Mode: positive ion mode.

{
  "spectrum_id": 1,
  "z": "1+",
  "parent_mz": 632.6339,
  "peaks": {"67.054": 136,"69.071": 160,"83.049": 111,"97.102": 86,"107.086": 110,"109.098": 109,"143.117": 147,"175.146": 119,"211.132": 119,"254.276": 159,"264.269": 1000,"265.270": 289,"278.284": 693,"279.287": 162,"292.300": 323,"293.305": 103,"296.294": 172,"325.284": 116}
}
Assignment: Lipid: Cer 42:1;O2 (C42H83NO3, [M+H-H2O]+). Sum composition; the individual chains are not resolved. RT 13.9 min.

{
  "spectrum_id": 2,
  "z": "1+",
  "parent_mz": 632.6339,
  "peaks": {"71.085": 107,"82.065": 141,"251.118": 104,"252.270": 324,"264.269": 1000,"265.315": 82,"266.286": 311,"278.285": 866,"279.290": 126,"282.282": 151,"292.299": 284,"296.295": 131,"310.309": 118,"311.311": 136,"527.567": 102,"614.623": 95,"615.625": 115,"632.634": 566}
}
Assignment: Cer 42:1;O2, C42H83NO3, [M+H-H2O]+; ceramide by its class-specific fragments. RT 13.9 min.

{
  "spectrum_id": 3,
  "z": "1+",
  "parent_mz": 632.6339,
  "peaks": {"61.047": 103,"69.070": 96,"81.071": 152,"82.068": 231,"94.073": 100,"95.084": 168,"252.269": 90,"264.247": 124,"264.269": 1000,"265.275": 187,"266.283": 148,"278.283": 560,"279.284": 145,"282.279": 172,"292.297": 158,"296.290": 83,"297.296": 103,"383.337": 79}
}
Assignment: Level 3: Cer 42:1;O2 | C42H83NO3 | [M+H-H2O]+. RT 14.0 min.

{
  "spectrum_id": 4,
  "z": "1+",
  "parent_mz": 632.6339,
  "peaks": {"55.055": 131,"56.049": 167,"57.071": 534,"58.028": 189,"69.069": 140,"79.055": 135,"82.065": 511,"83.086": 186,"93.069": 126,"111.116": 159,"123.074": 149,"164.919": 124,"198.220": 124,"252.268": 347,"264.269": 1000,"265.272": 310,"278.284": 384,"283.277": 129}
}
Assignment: Assigned ions: 278.284 C19H36N+, 264.269 C18H34N+, 82.065 C5H8N+, 57.071 C4H9+. Level 3: Cer 42:1;O2 | C42H83NO3 | [M+H-H2O]+. RT 14.0 min.

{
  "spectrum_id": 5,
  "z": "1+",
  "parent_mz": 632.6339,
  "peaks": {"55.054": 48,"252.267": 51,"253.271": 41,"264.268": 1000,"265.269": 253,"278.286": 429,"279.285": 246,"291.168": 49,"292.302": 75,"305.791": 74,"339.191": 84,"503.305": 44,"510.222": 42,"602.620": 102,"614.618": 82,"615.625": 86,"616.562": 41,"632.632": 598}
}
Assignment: Level 3: Cer 42:1;O2 | C42H83NO3 | [M+H-H2O]+. RT 14.0 min.

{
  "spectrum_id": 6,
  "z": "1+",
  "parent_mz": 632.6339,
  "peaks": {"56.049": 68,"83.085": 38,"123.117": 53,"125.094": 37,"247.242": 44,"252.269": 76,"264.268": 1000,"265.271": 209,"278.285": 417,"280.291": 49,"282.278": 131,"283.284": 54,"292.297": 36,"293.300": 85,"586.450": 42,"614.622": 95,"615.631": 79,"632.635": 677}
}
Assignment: Peaks explained: 278.285 C19H36N+, 264.268 C18H34N+. [M+H-H2O]+ of Cer 42:1;O2, C42H83NO3 (rule-based lipid annotation). Sum composition; the individual chains are not resolved. RT 14.0 min.

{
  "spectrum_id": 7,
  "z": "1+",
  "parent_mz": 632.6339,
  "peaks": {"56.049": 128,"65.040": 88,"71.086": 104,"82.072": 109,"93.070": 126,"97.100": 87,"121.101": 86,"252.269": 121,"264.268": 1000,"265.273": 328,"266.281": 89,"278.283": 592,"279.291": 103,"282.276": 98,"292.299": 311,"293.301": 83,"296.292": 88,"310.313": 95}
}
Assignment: Fragment formulas: 292.299 C20H38N+, 278.283 C19H36N+, 264.268 C18H34N+. Cer 42:1;O2, C42H83NO3, [M+H-H2O]+; ceramide by its class-specific fragments. RT 14.0 min.

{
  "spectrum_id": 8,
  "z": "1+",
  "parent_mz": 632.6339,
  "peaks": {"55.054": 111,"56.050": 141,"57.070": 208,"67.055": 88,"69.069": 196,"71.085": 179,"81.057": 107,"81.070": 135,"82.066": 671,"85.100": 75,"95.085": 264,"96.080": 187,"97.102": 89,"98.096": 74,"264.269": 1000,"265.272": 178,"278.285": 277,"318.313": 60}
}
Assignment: ceramide; Cer 18:1;O2/24:0; C42H83NO3; [M+H-H2O]+. RT 14.0 min.

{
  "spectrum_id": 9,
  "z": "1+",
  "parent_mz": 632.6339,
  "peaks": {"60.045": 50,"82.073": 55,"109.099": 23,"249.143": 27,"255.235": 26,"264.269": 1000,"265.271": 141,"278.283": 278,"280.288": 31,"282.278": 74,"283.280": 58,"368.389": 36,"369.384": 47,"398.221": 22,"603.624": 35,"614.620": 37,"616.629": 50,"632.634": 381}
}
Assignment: Level 3: Cer 18:1;O2/24:0 | C42H83NO3 | [M+H-H2O]+. RT 14.0 min.

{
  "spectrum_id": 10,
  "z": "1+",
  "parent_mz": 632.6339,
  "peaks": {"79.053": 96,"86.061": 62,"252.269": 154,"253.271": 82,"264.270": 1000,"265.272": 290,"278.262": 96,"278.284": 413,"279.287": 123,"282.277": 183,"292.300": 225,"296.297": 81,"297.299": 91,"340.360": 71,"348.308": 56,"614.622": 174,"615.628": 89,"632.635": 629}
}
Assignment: Cer 42:1;O2, C42H83NO3, [M+H-H2O]+; ceramide by its class-specific fragments. Sum composition; the individual chains are not resolved. RT 14.0 min.

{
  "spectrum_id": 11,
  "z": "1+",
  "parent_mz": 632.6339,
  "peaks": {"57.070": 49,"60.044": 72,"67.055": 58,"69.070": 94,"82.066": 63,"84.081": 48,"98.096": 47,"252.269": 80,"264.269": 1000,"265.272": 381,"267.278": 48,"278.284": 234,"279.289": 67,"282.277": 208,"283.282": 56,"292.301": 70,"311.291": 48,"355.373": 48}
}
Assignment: Peaks explained: 278.284 C19H36N+, 264.269 C18H34N+, 252.269 C17H34N+, 69.070 C5H9+. [M+H-H2O]+ of Cer 18:1;O2/24:0, C42H83NO3 (rule-based lipid annotation). RT 14.0 min.

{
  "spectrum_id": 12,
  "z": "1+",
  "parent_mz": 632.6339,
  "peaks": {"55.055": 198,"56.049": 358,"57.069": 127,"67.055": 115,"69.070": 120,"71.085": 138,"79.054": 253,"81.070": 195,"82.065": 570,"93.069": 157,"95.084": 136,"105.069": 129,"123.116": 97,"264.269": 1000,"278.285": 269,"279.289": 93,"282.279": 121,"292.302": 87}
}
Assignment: Fragment formulas: 264.269 C18H34N+, 82.065 C5H8N+. Head-group and chain ions give ceramide: Cer 18:1;O2/24:0, C42H83NO3, [M+H-H2O]+. RT 14.0 min.

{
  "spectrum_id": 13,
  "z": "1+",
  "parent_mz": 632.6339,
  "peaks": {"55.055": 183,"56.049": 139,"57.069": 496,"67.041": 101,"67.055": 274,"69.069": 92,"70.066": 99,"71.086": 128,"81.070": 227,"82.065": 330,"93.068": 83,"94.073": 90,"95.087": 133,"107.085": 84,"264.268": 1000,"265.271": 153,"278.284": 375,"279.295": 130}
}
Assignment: ceramide; Cer 42:1;O2; C42H83NO3; [M+H-H2O]+. RT 14.1 min.

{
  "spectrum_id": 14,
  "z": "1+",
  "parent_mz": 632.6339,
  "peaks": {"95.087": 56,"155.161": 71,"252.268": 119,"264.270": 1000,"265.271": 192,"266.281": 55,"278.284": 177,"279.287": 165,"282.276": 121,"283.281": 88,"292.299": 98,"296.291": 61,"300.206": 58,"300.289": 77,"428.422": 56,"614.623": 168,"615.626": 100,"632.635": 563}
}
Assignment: Head-group and chain ions give ceramide: Cer 18:1;O2/24:0, C42H83NO3, [M+H-H2O]+. RT 14.1 min.

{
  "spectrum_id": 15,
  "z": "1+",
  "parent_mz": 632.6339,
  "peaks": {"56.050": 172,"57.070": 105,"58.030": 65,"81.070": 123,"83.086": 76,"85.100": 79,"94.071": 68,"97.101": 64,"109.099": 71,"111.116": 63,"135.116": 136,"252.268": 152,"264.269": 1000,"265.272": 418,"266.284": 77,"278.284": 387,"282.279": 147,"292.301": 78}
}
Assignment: Level 3: Cer 42:1;O2 | C42H83NO3 | [M+H-H2O]+. RT 14.1 min.

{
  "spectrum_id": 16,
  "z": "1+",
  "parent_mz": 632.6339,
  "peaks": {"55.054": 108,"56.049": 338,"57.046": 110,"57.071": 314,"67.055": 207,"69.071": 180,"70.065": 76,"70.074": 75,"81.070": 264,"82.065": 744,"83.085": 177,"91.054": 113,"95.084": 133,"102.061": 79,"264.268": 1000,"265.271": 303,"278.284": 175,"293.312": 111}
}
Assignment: Fragment formulas: 264.268 C18H34N+, 82.065 C5H8N+. [M+H-H2O]+ of Cer 18:1;O2/24:0, C42H83NO3 (rule-based lipid annotation). RT 14.1 min.

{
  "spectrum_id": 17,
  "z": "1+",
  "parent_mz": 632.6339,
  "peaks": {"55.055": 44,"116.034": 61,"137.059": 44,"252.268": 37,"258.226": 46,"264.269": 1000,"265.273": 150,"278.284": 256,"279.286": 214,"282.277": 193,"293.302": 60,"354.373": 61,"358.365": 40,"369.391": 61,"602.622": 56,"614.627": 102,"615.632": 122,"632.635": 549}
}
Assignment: Assigned ions: 602.622 C41H80NO+, 354.373 C23H48NO+, 282.277 C18H36NO+, 278.284 C19H36N+, 264.269 C18H34N+, 137.059 C8H9O2+. [M+H-H2O]+ of Cer 18:1;O2/24:0, C42H83NO3 (rule-based lipid annotation). Double-bond positions are not determined. RT 14.1 min.

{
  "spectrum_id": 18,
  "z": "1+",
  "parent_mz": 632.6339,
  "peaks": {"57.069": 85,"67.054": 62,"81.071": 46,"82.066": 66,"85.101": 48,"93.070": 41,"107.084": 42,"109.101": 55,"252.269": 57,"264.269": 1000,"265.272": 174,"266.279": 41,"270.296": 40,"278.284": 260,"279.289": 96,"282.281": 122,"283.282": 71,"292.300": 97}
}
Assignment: Fragments: 292.300 C20H38N+, 278.284 C19H36N+, 264.269 C18H34N+, 82.066 C5H8N+, 67.054 C5H7+, 57.069 C4H9+. Head-group and chain ions give ceramide: Cer 18:1;O2/24:0, C42H83NO3, [M+H-H2O]+. Double-bond positions are not determined. RT 14.1 min.

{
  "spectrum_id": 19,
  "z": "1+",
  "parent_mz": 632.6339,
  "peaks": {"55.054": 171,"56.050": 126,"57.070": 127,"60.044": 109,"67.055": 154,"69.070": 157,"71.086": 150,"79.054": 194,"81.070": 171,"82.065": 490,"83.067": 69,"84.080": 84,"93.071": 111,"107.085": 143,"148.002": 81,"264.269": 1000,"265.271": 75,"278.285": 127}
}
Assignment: Peaks explained: 264.269 C18H34N+, 82.065 C5H8N+, 79.054 C6H7+, 55.054 C4H7+. [M+H-H2O]+ of Cer 18:1;O2/24:0, C42H83NO3 (rule-based lipid annotation). RT 14.1 min.

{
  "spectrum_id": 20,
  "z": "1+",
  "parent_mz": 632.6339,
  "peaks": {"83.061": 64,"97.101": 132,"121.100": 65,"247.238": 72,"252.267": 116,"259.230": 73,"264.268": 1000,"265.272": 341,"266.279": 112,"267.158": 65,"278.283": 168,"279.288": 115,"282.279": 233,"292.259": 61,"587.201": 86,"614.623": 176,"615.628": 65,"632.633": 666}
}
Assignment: Level 3: Cer 18:1;O2/24:0 | C42H83NO3 | [M+H-H2O]+. RT 14.1 min.

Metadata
Species: Tunicata
Acquired on: 6545 Q-TOF LC/MS
Preparation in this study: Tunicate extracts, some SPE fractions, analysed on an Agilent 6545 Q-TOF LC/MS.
Material: tunicate
Method: Agilent 6545 Q-TOF LC/MS
Title: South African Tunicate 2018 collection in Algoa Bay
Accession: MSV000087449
